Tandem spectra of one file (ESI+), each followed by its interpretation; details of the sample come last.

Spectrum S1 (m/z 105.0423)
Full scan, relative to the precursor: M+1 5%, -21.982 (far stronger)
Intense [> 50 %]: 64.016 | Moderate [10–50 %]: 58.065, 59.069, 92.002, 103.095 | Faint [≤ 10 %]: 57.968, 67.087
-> The ion is C4H6N2Na+. This ion alone may not settle the call. (p = 0.98). RT = 20.0 min Energy setting: 53.
Fragment ions: m/z 64.016 C2H3NNa+

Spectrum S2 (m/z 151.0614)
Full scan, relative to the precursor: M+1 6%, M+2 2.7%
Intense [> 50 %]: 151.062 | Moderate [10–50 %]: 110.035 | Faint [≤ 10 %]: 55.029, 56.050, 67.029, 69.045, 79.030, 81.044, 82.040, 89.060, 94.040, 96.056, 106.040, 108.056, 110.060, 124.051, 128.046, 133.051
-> The ion is C6H7N4O+. Class: Imidazopyrimidines. (p = 1.00). RT = 20.0 min Energy setting: 53.
Fragment ions: m/z 151.062 C6H7N4O+ (precursor); m/z 133.051 C6H5N4+; m/z 124.051 C5H6N3O+; m/z 110.035 C4H4N3O+; m/z 108.056 C5H6N3+; m/z 106.040 C5H4N3+; m/z 96.056 C4H6N3+; m/z 94.040 C4H4N3+; m/z 82.040 C3H4N3+; m/z 81.044 C4H5N2+; m/z 79.030 C4H3N2+; m/z 69.045 C3H5N2+; m/z 67.029 C3H3N2+; m/z 56.050 C3H6N+; m/z 55.029 C2H3N2+

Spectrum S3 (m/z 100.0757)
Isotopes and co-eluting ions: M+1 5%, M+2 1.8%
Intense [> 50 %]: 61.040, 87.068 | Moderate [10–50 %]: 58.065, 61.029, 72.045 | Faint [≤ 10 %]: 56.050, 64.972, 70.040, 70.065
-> The ion is C5H10NO+. (p = 0.90). RT = 20.0 min Energy setting: 53.
Fragment ions: m/z 72.045 C3H6NO+; m/z 70.065 C4H8N+; m/z 58.065 C3H8N+

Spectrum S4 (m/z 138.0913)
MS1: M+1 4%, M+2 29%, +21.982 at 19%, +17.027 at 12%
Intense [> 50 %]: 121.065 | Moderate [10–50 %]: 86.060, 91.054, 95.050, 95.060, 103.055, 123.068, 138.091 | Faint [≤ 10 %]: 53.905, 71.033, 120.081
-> The ion is C8H12NO+. (p = 1.00). RT = 20.0 min Energy setting: 53.
Fragment ions: m/z 138.091 C8H12NO+ (precursor); m/z 121.065 C8H9O+; m/z 120.081 C8H10N+; m/z 103.055 C8H7+; m/z 95.050 C6H7O+; m/z 91.054 C7H7+; m/z 86.060 C4H8NO+

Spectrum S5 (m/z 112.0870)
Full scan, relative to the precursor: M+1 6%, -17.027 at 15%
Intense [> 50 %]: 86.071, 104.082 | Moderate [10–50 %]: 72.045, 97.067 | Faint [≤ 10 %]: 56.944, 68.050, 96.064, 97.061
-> The ion is C5H10N3+. (p = 0.99). RT = 20.0 min Energy setting: 53.
Fragment ions: m/z 86.071 C3H8N3+

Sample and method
Species: Mus musculus
Mass spectrometer: Thermo Q Exactive Orbitrap
Run details: material: duodenum intestinal content; time: 4 h after injection; treatment: vehicle (saline); sample source: Intestinal content; chromatography: HILIC; Merck SeQuant ZIC-HILIC (150 x 2.1 mm, 5 µm)
Project: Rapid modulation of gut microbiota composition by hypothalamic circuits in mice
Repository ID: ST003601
